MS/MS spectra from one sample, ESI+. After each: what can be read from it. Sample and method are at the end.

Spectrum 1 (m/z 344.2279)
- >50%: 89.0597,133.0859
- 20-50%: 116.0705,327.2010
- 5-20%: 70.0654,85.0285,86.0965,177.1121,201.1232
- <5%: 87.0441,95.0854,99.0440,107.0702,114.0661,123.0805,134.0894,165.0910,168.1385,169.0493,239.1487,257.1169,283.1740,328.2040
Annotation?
Peaks explained: 327.2010 C14H31O8+, 133.0859 C6H13O3+, 89.0597 C4H9O2+. The ion is C14H34NO8+. Class: Organooxygen compounds. Confidence 1.00. It comes off at 2.2 min.

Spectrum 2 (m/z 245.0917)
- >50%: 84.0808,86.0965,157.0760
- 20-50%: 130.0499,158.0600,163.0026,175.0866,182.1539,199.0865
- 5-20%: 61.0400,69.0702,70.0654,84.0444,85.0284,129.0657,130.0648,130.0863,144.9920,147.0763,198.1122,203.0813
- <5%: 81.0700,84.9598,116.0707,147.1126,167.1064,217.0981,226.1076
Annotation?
Fragment formulas: 158.0600 C10H8NO+, 157.0760 C10H9N2+. The ion is C13H13N2O3+. Confidence 0.93. It comes off at 2.0 min.

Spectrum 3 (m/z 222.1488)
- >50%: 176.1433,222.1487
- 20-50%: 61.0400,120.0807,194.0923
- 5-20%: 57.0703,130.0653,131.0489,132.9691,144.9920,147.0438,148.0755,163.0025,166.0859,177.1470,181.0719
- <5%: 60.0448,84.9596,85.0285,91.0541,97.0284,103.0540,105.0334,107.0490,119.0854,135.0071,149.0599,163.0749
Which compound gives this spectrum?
Main product ions: 176.1433 C12H18N+, 120.0807 C8H10N+, 57.0703 C4H9+. The ion is C13H20NO2+. Class: Carboxylic acids and derivatives. Confidence 1.00. It comes off at 2.2 min.

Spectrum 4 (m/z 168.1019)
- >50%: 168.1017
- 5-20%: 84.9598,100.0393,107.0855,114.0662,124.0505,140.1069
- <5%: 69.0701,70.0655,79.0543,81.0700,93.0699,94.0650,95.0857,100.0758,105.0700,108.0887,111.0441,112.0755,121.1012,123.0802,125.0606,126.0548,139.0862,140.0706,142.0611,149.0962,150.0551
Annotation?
Assigned ions: 140.1069 C8H14NO+, 107.0855 C8H11+. The ion is C9H14NO2+. Confidence 0.90. It comes off at 2.2 min.
Structure candidates for C9H13NO2 [M+H]+, most likely first: Ethinamate, C#CC1(OC(N)=O)CCCCC1, p=0.34 | Azaspirodecanedione, O=C1CC2(CCCC2)CC(=O)N1, p=0.11 | none of these, p=0.55

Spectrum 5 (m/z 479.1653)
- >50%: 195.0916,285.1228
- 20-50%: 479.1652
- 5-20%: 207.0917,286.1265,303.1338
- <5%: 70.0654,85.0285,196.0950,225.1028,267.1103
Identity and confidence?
Assigned ions: 285.1228 C16H17N2O3+, 195.0916 C13H11N2+. C22H27N2O10+; most likely C22H26N2O10 as [M+H]+. No structure assigned. Confidence 0.94. It comes off at 2.1 min.
Structure candidates for C22H26N2O10 [M+H]+, most likely first: O=C(O)C1OC(OC(CC(O)C(O)CO)c2nccc3c2[nH]c2ccccc23)C(O)C(O)C1O (in silico), p=0.14 | O=C(O)C1OC(OC(CC(O)c2nccc3c2[nH]c2ccccc23)C(O)CO)C(O)C(O)C1O (in silico), p=0.06 | none of these, p=0.80

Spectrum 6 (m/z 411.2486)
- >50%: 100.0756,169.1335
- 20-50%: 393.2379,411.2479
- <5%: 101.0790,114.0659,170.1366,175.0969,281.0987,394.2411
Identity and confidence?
Peaks explained: 393.2379 C21H33N2O5+, 169.1335 C9H17N2O+, 100.0756 C5H10NO+. Best ion formula, uncertain: C21H35N2O6+. Confidence 0.53. It comes off at 2.1 min.

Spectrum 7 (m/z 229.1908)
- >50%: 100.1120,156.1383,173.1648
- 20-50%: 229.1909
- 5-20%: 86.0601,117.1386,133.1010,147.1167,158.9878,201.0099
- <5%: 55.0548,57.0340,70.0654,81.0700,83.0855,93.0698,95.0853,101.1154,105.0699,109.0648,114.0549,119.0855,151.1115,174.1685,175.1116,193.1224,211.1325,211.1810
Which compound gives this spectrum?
Fragments: 173.1648 C9H21N2O+, 156.1383 C9H18NO+, 133.1010 C10H13+, 100.1120 C6H14N+. The ion is C12H25N2O2+. Class: Carboxylic acids and derivatives. Confidence 1.00. It comes off at 2.7 min.

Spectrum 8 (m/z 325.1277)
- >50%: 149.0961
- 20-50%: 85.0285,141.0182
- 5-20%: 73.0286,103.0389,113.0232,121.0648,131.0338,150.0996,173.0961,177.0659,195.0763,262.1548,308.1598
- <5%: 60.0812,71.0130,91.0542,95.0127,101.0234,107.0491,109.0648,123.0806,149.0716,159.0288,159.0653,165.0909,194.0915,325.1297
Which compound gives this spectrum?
Fragments: 149.0961 C10H13O+, 85.0285 C4H5O2+. The ion is C16H21O7+. Class: Organooxygen compounds. Confidence 0.99. It comes off at 2.6 min.

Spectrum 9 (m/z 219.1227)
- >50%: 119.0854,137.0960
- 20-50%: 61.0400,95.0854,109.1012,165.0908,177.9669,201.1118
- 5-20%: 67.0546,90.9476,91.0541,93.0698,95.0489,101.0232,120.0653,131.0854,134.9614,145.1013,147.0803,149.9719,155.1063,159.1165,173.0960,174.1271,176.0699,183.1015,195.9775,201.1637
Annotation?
Fragment formulas: 137.0960 C9H13O+, 119.0854 C9H11+. C10H19O5+; most likely C10H18O5 as [M+H]+. No structure assigned. Confidence 0.99. It comes off at 2.7 min.

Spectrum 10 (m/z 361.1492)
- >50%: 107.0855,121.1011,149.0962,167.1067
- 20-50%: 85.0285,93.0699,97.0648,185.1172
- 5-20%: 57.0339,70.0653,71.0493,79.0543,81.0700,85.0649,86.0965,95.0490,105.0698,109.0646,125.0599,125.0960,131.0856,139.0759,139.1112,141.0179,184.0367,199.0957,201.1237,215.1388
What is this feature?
Peaks explained: 167.1067 C10H15O2+, 149.0962 C10H13O+, 107.0855 C8H11+. Best ion formula, uncertain: C16H25O9+. Confidence 0.77. It comes off at 2.4 min.

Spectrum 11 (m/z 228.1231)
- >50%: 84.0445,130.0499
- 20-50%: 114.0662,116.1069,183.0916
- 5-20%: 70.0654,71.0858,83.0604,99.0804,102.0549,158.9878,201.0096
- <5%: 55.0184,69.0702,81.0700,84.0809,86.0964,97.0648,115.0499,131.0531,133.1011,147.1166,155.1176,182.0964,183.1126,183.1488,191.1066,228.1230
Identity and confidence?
Assigned ions: 130.0499 C5H8NO3+, 116.1069 C6H14NO+, 84.0445 C4H6NO+. The ion is C11H18NO4+. Class: Carboxylic acids and derivatives. Confidence 1.00. It comes off at 2.2 min.

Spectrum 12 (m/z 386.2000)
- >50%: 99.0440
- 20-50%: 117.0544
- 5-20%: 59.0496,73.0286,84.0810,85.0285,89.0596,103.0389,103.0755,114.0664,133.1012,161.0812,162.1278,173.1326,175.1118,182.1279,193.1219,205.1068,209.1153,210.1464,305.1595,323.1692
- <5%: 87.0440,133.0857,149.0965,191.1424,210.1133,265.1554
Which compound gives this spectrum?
Fragments: 117.0544 C5H9O3+, 99.0440 C5H7O2+, 73.0286 C3H5O2+. C15H32NO10+; most likely C15H28O10 as [M+NH4]+. No structure assigned. Class: Carboxylic acids and derivatives. Confidence 0.90. It comes off at 2.5 min.

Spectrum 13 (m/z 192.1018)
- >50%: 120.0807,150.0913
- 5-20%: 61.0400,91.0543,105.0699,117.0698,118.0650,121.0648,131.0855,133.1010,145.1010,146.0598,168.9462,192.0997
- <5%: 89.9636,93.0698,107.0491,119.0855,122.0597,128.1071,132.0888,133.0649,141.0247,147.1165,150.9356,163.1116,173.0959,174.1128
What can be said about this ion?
Main product ions: 150.0913 C9H12NO+, 120.0807 C8H10N+. The ion is C11H14NO2+. Possibly formed in the source. Confidence 0.99. It comes off at 2.8 min.

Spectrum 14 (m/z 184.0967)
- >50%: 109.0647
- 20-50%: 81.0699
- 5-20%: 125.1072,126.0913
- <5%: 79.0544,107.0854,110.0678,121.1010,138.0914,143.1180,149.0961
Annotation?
Assigned ions: 126.0913 C7H12NO+, 109.0647 C7H9O+, 81.0699 C6H9+. C9H14NO3+; most likely C9H13NO3 as [M+H]+. No structure assigned. Class: Carboxylic acids and derivatives. Confidence 0.71. It comes off at 2.3 min.

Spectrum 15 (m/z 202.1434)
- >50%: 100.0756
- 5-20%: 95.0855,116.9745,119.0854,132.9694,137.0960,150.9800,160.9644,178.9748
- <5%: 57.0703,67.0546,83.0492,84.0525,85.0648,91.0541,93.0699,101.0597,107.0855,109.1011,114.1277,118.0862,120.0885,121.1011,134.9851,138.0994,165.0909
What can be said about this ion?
Fragment formulas: 137.0960 C9H13O+, 119.0854 C9H11+, 100.0756 C5H10NO+, 95.0855 C7H11+. C10H20NO3+; most likely C10H19NO3 as [M+H]+. No structure assigned. Confidence 0.94. It comes off at 2.7 min.

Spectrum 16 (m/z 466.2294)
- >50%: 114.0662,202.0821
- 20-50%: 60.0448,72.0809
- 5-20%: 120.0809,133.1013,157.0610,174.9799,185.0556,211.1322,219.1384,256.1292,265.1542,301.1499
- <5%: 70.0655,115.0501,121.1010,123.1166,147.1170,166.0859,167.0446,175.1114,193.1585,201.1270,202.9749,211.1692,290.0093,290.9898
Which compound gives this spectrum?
Assigned ions: 301.1499 C12H21N4O5+, 202.0821 C7H12N3O4+, 185.0556 C7H9N2O4+, 114.0662 C4H8N3O+, 72.0809 C4H10N+, 60.0448 C2H6NO+. C21H32N5O7+; most likely C21H31N5O7 as [M+H]+. No structure assigned. Class: Polypeptides. Confidence 0.96. It comes off at 2.6 min.
Structure candidates for C21H31N5O7 [M+H]+, most likely first: CC(C)C(NC(=O)C(CC(N)=O)NC(=O)C(N)CO)C(=O)NC(Cc1ccccc1)C(=O)O (in silico), p=0.22 | none of these, p=0.78

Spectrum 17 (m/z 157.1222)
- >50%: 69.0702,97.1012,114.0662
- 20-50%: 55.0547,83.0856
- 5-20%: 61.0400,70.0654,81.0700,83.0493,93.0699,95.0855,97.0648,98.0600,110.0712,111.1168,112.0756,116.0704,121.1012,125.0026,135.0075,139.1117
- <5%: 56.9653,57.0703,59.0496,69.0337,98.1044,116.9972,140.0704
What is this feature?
Peaks explained: 111.1168 C8H15+, 97.1012 C7H13+, 83.0856 C6H11+, 83.0493 C5H7O+, 69.0702 C5H9+, 55.0547 C4H7+. The ion is C9H17O2+. Confidence 1.00. It comes off at 2.7 min.

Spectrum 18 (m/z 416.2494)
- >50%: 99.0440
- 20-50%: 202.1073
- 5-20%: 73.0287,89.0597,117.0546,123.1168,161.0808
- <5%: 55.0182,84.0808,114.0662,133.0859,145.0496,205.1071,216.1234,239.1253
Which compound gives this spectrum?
Fragment formulas: 202.1073 C9H16NO4+, 117.0546 C5H9O3+, 99.0440 C5H7O2+. The ion is C17H38NO10+. Confidence 0.94. It comes off at 2.6 min.

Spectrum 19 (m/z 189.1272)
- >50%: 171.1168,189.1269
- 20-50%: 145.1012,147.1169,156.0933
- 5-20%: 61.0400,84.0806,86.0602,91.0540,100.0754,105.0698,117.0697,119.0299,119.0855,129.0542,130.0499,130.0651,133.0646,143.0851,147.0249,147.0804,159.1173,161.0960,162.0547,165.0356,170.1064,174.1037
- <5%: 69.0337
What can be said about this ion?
Fragments: 171.1168 C13H15+, 147.1169 C11H15+, 145.1012 C11H13+. The ion is C13H17O+. Confidence 0.99. It comes off at 2.2 min.
Structure candidates for C13H16O [M+H]+, most likely first: 2-methyl-3-prop-2-enyl-1,6,7,7a-tetrahydroinden-5-one, C=CCC1=C(C)CC2CCC(=O)C=C12, p=0.08 | 2,6-dimethyltricyclo[6.3.0.03,6]undeca-1,9-dien-4-one, CC1=C2CC=CC2CC2(C)CC(=O)C12, p=0.07 | CC1=CC2C=CCC2C2(C)CC(=O)C12, p=0.07 | none of these, p=0.78

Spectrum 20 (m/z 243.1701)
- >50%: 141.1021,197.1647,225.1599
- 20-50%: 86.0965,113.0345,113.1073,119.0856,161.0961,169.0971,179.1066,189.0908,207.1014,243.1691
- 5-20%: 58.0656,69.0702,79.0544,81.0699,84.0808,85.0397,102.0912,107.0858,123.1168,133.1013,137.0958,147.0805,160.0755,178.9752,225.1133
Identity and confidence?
Fragments: 225.1599 C12H21N2O2+, 141.1021 C7H13N2O+. C12H23N2O3+; most likely C12H22N2O3 as [M+H]+. No structure assigned. Confidence 0.95. It comes off at 2.7 min.

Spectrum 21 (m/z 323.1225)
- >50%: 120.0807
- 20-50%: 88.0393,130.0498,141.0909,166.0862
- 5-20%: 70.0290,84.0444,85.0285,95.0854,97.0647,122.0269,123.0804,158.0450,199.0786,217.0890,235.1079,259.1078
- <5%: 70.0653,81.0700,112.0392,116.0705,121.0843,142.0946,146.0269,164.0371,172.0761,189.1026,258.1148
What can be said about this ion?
Assigned ions: 166.0862 C9H12NO2+, 141.0909 C8H13O2+, 130.0498 C5H8NO3+, 123.0804 C8H11O+, 120.0807 C8H10N+, 88.0393 C3H6NO2+. C15H19N2O6+; most likely C15H18N2O6 as [M+H]+. No structure assigned. Class: Carboxylic acids and derivatives. Confidence 0.92. It comes off at 2.4 min.
Structure candidates for C15H18N2O6 [M+H]+, most likely first: CC(=O)NC(CC(=O)O)C(=O)NC(Cc1ccccc1)C(=O)O (in silico), p=0.21 | none of these, p=0.79

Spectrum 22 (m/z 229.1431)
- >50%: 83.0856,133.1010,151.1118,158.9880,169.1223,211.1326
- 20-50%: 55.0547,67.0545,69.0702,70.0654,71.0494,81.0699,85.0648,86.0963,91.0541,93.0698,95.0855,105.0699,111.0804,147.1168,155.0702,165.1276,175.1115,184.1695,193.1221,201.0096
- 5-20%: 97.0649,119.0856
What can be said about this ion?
Main product ions: 169.1223 C10H17O2+, 133.1010 C10H13+, 83.0856 C6H11+. The ion is best explained as C12H21O4+. It comes off at 2.6 min.

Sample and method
Organism: Homo sapiens
Acquired on: Q Exactive
Preparation in this study: Urine analyzed by C18 reversed-phase UHPLC on a Q Exactive mass spectrometer in positive ionization mode.
Material: urine
Method: C18 RP-UHPLC positive mode, Q Exactive
Clinical group: type 1 diabetes
Title: SEED Grants - - Urine
